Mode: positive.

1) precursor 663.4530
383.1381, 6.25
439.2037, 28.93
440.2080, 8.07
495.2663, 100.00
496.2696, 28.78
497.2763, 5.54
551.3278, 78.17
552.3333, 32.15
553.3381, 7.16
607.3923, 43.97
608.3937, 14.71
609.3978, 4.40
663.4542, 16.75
Level 2: Tris(2,4-di-tert-butylphenyl)phosphate | C42H63O4P | [M+H]+ | CC(C)(C)c1ccc(OP(=O)(Oc2ccc(C(C)(C)C)cc2C(C)(C)C)Oc2ccc(C(C)(C)C)cc2C(C)(C)C)c(C(C)(C)C)c1. Elutes at 707 s.
Peaks:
- 383.1381 = C22H24O4P+
- 439.2037 = C26H32O4P+
- 495.2663 = C30H40O4P+
- 551.3278 = C34H48O4P+
- 663.4542 = C42H64O4P+ precursor

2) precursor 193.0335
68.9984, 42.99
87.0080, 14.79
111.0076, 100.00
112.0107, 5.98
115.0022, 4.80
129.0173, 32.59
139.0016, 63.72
Level 2: Citric acid | C6H8O7 | [M+H]+ | O=C(O)CC(O)(CC(=O)O)C(=O)O Stereochemistry is not determined. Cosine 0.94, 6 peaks. Elutes at 20 s.
Peaks:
- 87.0080 = C3H3O3+
- 111.0076 = C5H3O3+ loss of CH6O4
- 115.0022 = C4H3O4+ loss of C2H6O3
- 129.0173 = C5H5O4+ loss of CH2O2 + H2O

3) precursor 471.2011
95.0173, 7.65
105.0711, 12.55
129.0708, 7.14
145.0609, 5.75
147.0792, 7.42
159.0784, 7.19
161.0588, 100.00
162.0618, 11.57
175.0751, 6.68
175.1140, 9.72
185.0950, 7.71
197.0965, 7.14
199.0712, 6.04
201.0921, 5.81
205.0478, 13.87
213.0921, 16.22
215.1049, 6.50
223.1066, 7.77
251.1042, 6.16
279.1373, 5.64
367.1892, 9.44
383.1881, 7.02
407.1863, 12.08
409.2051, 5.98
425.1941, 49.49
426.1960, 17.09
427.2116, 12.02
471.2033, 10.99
[M+H]+ of C26H30O8: Limonin, CC1(C)OC2CC(=O)OCC23C1CC(=O)C1(C)C3CCC2(C)C(c3ccoc3)OC(=O)C3OC321, or an isomer much like it. (p = 0.96). Elutes at 330 s.
Candidates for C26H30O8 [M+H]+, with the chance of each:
- 0.42 Limonin, CC1(C)OC2CC(=O)OCC23C1CC(=O)C1(C)C3CCC2(C)C(c3ccoc3)OC(=O)C3OC321
- 0.58 none of these
Peaks:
- 147.0792 = C10H11O+
- 161.0588 = C10H9O2+
- 175.0751 = C11H11O2+
- 185.0950 = C13H13O+
- 197.0965 = C14H13O+
- 205.0478 = C11H9O4+
- 215.1049 = C14H15O2+
- 279.1373 = C19H19O2+
- 367.1892 = C23H27O4+
- 425.1941 = C25H29O6+ loss of CH2O2
- 427.2116 = C25H31O6+ loss of CO2
- 471.2033 = C26H31O8+ precursor

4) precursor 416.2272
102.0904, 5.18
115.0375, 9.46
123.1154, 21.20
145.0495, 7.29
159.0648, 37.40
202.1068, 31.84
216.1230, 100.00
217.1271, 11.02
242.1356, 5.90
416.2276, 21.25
Likely formula C20H33NO8 ([M+H]+, ion C20H34NO8+). (p = 0.98). Elutes at 204 s.
Candidates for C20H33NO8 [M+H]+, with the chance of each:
- 0.17 COC(=O)CCC(=O)OCCN1C(C)(C)CC(OC(=O)CCC(=O)O)CC1(C)C (in silico)
- 0.83 none of these
Peaks:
- 102.0904 = C5H12NO+
- 123.1154 = C9H15+
- 145.0495 = C6H9O4+
- 159.0648 = C7H11O4+
- 202.1068 = C9H16NO4+
- 216.1230 = C10H18NO4+
- 416.2276 = C20H34NO8+ precursor

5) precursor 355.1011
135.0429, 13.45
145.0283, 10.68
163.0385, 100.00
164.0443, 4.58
[M+H]+ of Chlorogenic Acid (C16H18O9); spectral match. O=C(C=Cc1ccc(O)c(O)c1)OC1CC(O)(C(=O)O)CC(O)C1O Alternative with the same formula: Cryptochlorogenic acid (O=C(C=Cc1ccc(O)c(O)c1)OC1C(O)CC(O)(C(=O)O)CC1O). Elutes at 127 s.
Peaks:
- 135.0429 = C8H7O2+
- 145.0283 = C9H5O2+
- 163.0385 = C9H7O3+

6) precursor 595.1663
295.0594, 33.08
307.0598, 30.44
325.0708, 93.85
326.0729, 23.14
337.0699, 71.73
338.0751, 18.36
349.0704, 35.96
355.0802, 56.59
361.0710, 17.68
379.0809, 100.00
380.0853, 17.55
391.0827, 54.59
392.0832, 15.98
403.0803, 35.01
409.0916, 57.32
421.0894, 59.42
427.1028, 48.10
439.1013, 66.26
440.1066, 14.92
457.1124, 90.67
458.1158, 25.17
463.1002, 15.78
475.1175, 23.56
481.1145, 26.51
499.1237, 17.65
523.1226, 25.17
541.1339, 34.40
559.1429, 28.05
[M+H]+ of Vicenin 2 (C27H30O15); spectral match. O=c1cc(-c2ccc(O)cc2)oc2c(C3OC(CO)C(O)C(O)C3O)c(O)c(C3OC(CO)C(O)C(O)C3O)c(O)c12 Could also be 5,7-dihydroxy-3-(4-hydroxyphenyl)-6,8-bis[3,4,5-trihydroxy-6-(hydroxymethyl)oxan-2-yl]chromen-4-one (O=c1c(-c2ccc(O)cc2)coc2c(C3OC(CO)C(O)C(O)C3O)c(O)c(C3OC(CO)C(O)C(O)C3O)c(O)c12). Elutes at 199 s.
Peaks:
- 295.0594 = C17H11O5+
- 307.0598 = C18H11O5+
- 325.0708 = C18H13O6+
- 337.0699 = C19H13O6+
- 355.0802 = C19H15O7+
- 427.1028 = C22H19O9+
- 457.1124 = C23H21O10+
- 463.1002 = C25H19O9+
- 481.1145 = C18H25O15+
- 499.1237 = C25H23O11+ loss of C2H8O4
- 523.1226 = C27H23O11+ loss of H8O4
- 541.1339 = C27H25O12+ loss of 3 H2O
- 559.1429 = C27H27O13+ loss of 2 H2O

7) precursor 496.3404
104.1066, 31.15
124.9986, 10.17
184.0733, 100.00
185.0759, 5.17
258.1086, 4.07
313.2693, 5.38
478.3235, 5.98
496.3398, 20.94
LPC 16:0, C24H50NO7P, [M+H]+; lysophosphatidylcholine by its class-specific fragments. Elutes at 421 s.
Peaks:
- 104.1066 = C5H14NO+
- 124.9986 = C2H6O4P+
- 184.0733 = C5H15NO4P+
- 258.1086 = C8H21NO6P+
- 496.3398 = C24H51NO7P+ precursor

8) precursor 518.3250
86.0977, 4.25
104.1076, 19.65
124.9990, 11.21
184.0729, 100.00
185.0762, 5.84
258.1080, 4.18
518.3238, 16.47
Level 3: LPC 18:3 | C26H48NO7P | [M+H]+. Elutes at 391 s.
Peaks:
- 104.1076 = C5H14NO+
- 124.9990 = C2H6O4P+
- 184.0729 = C5H15NO4P+
- 258.1080 = C8H21NO6P+
- 518.3238 = C26H49NO7P+ precursor

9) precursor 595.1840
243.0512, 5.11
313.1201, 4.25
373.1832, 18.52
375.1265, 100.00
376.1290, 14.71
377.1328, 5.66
No annotation. Elutes at 54 s.

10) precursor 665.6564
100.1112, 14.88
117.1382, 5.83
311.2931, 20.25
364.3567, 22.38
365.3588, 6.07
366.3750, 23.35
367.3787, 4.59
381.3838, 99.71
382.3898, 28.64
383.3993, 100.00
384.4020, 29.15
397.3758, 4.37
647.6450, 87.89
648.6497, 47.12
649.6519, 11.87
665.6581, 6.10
Likely formula C42H84N2O3 ([M+H]+, ion C42H85N2O3+). (p = 0.99). Elutes at 679 s.
Candidates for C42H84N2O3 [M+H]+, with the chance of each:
- 0.19 CCCCCCCCCCCCCCCCCC(=O)NCCCCCCNC(=O)CCCCCCCCCCC(O)CCCCCC (in silico)
- 0.81 none of these
Peaks:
- 100.1112 = C6H14N+
- 117.1382 = C6H17N2+
- 311.2931 = C20H39O2+
- 364.3567 = C24H46NO+
- 381.3838 = C24H49N2O+
- 383.3993 = C24H51N2O+
- 397.3758 = C24H49N2O2+
- 647.6450 = C42H83N2O2+ loss of H2O
- 665.6581 = C42H85N2O3+ precursor

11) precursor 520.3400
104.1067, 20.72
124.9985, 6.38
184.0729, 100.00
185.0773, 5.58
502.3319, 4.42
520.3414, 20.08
Fragments are those of a lysophosphatidylcholine. Mass fits LPC 18:2, C26H50NO7P, as [M+H]+. Elutes at 410 s.
Peaks:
- 104.1067 = C5H14NO+
- 124.9985 = C2H6O4P+
- 184.0729 = C5H15NO4P+
- 520.3414 = C26H51NO7P+ precursor

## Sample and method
Source given for the study: food metagenome
Acquired on: maXis
Sample: material: beverage; setting: liquid; food category: beverage_nonalcoholic; extract: ethanol-water (9:1); method: C18 reverse phase UHPLC, ESI positive, Bruker maXis impact HD
Project: GFOP - Food - Beverage - Data set 1
